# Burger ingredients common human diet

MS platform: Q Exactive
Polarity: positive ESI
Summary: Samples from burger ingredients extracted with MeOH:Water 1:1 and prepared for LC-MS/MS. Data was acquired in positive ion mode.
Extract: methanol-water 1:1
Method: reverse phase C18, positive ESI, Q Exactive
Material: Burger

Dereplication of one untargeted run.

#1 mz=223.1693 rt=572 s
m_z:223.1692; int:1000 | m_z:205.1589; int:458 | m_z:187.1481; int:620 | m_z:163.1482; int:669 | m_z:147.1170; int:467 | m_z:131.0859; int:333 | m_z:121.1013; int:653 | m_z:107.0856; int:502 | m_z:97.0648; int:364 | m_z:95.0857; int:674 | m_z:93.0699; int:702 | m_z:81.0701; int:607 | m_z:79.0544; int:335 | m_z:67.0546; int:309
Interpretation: Composition C14H23O2+; not identified further. Estimated probability 1.00.
Peak assignments: 67.0546 C5H7+; 79.0544 C6H7+; 81.0701 C6H9+; 93.0699 C7H9+; 95.0857 C7H11+; 97.0648 C6H9O+; 107.0856 C8H11+; 121.1013 C9H13+; 147.1170 C11H15+ loss of C3H8O2; 163.1482 C12H19+ loss of C2H4O2; 187.1481 C14H19+ loss of 2 H2O; 205.1589 C14H21O+ loss of H2O; 223.1692 C14H23O2+ (precursor)

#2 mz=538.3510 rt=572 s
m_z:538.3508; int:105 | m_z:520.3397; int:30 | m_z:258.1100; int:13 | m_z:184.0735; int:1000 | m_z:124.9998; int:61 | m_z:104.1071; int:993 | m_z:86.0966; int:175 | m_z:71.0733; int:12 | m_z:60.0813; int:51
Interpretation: [M+H]+ of LPC 18:1;O, C26H52NO8P. Estimated probability 0.91.
Peak assignments: 60.0813 C3H10N+; 86.0966 C5H12N+; 104.1071 C5H14NO+; 124.9998 C2H6O4P+; 184.0735 C5H15NO4P+; 538.3508 C26H53NO8P+ (precursor)

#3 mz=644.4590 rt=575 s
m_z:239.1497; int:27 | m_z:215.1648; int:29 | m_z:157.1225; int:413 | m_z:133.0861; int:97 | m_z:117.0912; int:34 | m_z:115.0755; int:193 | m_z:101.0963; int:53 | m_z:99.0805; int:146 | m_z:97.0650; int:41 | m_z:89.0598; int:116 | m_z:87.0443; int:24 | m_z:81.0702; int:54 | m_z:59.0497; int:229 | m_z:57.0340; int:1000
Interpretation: Ion C31H66NO12+, likely [M+NH4]+ of C31H62O12; structure open. Likely class: Organooxygen compounds. Estimated probability 0.92.
Candidates for C31H62O12 [M+NH4]+, with the chance of each: C=CCOCC(C)OCC(C)OCC(C)OCC(C)OCC(C)OCC(C)OCCOCCOCCOCCOCCO (in silico), p=0.10; none of these, p=0.90
Peak assignments: 57.0340 C3H5O+; 59.0497 C3H7O+; 81.0702 C6H9+; 89.0598 C4H9O2+; 97.0650 C6H9O+; 99.0805 C6H11O+; 101.0963 C6H13O+; 115.0755 C6H11O2+; 133.0861 C6H13O3+; 157.1225 C9H17O2+

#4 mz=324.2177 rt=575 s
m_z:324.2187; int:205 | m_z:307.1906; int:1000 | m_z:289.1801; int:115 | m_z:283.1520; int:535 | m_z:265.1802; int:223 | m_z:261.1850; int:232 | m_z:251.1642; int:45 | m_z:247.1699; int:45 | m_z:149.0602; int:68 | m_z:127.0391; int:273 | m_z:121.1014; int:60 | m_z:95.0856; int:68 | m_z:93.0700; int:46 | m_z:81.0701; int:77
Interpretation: Composition C18H30NO4+; not identified further. Estimated probability 0.99.
Peak assignments: 81.0701 C6H9+; 93.0700 C7H9+; 95.0856 C7H11+; 121.1014 C9H13+; 127.0391 C6H7O3+; 149.0602 C9H9O2+; 247.1699 C16H23O2+ loss of C2H7NO2; 251.1642 C15H23O3+ loss of C3H7NO; 261.1850 C17H25O2+ loss of CH5NO2; 265.1802 C16H25O3+ loss of C2H5NO; 289.1801 C18H25O3+ loss of H2O + NH3; 307.1906 C18H27O4+ loss of NH3; 324.2187 C18H30NO4+ (precursor)

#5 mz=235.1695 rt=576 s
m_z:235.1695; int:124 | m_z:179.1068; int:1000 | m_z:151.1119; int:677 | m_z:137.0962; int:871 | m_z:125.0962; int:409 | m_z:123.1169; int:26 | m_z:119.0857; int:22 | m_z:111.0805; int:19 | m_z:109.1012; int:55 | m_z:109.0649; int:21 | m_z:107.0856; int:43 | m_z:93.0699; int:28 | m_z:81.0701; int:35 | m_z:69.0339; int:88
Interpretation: Ion C15H23O2+, likely [M+H]+ of C15H22O2; structure open. Estimated probability 0.73.
Candidates for C15H22O2 [M+H]+, with the chance of each: CC(C)=CC(=O)CC(C)C1CCC(C)=CC1=O, p=0.25; 3,7,11-trimethyl-9-oxododeca-2,7,10-trienal, CC(C)=CC(=O)C=C(C)CCCC(C)=CC=O, p=0.04; CC(C)=CC(=O)CC1(C)C2CCC1(C)C(=O)C2, p=0.03; none of these, p=0.68
Peak assignments: 69.0339 C4H5O+; 107.0856 C8H11+; 109.1012 C8H13+; 125.0962 C8H13O+; 137.0962 C9H13O+ loss of C6H10O; 151.1119 C10H15O+ loss of C5H8O; 179.1068 C11H15O2+ loss of C4H8; 235.1695 C15H23O2+ (precursor)

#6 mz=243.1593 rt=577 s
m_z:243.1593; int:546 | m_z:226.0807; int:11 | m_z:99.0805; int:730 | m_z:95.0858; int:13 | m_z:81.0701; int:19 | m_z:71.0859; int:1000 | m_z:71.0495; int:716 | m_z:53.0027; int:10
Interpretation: Composition C13H23O4+; not identified further. Estimated probability 1.00.
Candidates for C13H24O5 [M+H-H2O]+, with the chance of each: (3-butanoyloxy-2-hydroxypropyl) hexanoate, CCCCCC(=O)OCC(O)COC(=O)CCC, p=0.13; (1-butanoyloxy-3-hydroxypropan-2-yl) hexanoate, CCCCCC(=O)OC(CO)COC(=O)CCC (in silico), p=0.04; none of these, p=0.83
Peak assignments: 71.0495 C4H7O+; 71.0859 C5H11+; 99.0805 C6H11O+; 243.1593 C13H23O4+ (precursor)

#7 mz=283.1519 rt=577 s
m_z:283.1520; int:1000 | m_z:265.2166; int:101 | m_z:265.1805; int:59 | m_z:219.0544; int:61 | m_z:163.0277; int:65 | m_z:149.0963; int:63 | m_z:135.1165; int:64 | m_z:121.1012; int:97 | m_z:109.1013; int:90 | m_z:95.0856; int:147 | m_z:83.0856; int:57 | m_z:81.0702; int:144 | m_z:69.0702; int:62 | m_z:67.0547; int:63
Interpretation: Composition C13H24NaO5+; not identified further. This ion alone may not settle the call. Estimated probability 0.93.
Peak assignments: 67.0547 C5H7+; 69.0702 C5H9+; 81.0702 C6H9+; 83.0856 C6H11+; 95.0856 C7H11+; 109.1013 C8H13+; 121.1012 C9H13+; 135.1165 C10H15+; 149.0963 C10H13O+; 283.1520 C13H24NaO5+ (precursor)

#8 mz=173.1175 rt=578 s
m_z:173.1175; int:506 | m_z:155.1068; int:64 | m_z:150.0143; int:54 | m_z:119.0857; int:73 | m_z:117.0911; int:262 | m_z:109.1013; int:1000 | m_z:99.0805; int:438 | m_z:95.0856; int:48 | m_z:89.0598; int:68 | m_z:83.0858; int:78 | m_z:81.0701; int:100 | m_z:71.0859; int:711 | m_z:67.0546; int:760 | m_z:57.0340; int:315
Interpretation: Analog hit: FA 9:2 | [M+H]+ | delta +18.0106 | +H2O. That gives C9H17O3+. The link is tentative.
Peak assignments: 57.0340 C3H5O+; 67.0546 C5H7+; 81.0701 C6H9+ loss of C3H8O3; 83.0858 C6H11+ loss of C3H6O3; 89.0598 C4H9O2+ loss of C5H8O; 95.0856 C7H11+ loss of C2H6O3; 99.0805 C6H11O+ loss of C3H6O2; 109.1013 C8H13+ loss of CH2O2 + H2O; 117.0911 C6H13O2+ loss of C3H4O; 119.0857 C9H11+ loss of 3 H2O; 155.1068 C9H15O2+ loss of H2O; 173.1175 C9H17O3+ (precursor)
